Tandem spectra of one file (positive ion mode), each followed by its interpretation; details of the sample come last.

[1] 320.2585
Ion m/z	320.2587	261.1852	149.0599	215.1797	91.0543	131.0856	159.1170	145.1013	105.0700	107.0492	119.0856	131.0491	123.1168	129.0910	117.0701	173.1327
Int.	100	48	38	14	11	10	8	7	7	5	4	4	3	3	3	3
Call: Ion formula C20H34NO2+; adduct and structure open. It comes off at 463 s.
Peaks: 91.0543 C7H7+; 105.0700 C8H9+; 107.0492 C7H7O+; 117.0701 C9H9+; 119.0856 C9H11+; 123.1168 C9H15+; 129.0910 C7H13O2+; 131.0491 C9H7O+; 131.0856 C10H11+; 145.1013 C11H13+; 149.0599 C9H9O2+; 159.1170 C12H15+; 173.1327 C13H17+; 215.1797 C16H23+; 261.1852 C17H25O2+; 320.2587 C20H34NO2+ precursor

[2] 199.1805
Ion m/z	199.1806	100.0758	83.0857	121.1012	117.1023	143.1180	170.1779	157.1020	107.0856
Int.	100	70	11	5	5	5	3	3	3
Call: Likely formula C11H22N2O ([M+H]+, ion C11H23N2O+). It comes off at 467 s.
Peaks: 83.0857 C6H11+; 100.0758 C5H10NO+; 107.0856 C8H11+; 117.1023 C5H13N2O+; 121.1012 C9H13+; 143.1180 C7H15N2O+; 199.1806 C11H23N2O+ precursor

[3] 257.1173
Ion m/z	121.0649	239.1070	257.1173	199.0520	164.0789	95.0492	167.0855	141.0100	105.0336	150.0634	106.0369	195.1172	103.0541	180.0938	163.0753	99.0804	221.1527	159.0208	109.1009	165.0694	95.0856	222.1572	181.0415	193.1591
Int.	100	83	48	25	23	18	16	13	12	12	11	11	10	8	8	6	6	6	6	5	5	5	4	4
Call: Ion formula C16H17O3+; adduct and structure open. It comes off at 467 s.
Peaks: 95.0492 C6H7O+; 95.0856 C7H11+; 99.0804 C6H11O+; 103.0541 C8H7+; 105.0336 C7H5O+; 109.1009 C8H13+; 121.0649 C8H9O+; 163.0753 C10H11O2+; 165.0694 C13H9+; 167.0855 C13H11+; 195.1172 C15H15+; 239.1070 C16H15O2+; 257.1173 C16H17O3+ precursor

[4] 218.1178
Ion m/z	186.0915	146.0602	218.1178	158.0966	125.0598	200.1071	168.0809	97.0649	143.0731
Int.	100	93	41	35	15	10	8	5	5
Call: Likely formula C13H15NO2 ([M+H]+, ion C13H16NO2+). It comes off at 471 s.
Peaks: 97.0649 C6H9O+; 125.0598 C7H9O2+; 146.0602 C9H8NO+; 158.0966 C11H12N+; 168.0809 C12H10N+; 186.0915 C12H12NO+; 200.1071 C13H14NO+; 218.1178 C13H16NO2+ precursor

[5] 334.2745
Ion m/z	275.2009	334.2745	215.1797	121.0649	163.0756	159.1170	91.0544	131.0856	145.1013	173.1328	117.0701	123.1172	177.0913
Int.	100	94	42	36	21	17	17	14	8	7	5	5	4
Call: Ion formula C21H36NO2+; adduct and structure open. It comes off at 476 s.
Peaks: 91.0544 C7H7+; 117.0701 C9H9+; 121.0649 C8H9O+; 123.1172 C9H15+; 131.0856 C10H11+; 145.1013 C11H13+; 159.1170 C12H15+; 163.0756 C10H11O2+; 173.1328 C13H17+; 177.0913 C11H13O2+; 215.1797 C16H23+; 275.2009 C18H27O2+; 334.2745 C21H36NO2+ precursor

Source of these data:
Instrument: Q Exactive
Run type: blank
Study: Moorea2021 Diel PearlJam Recharge
Keywords: Coral reefs, DOM
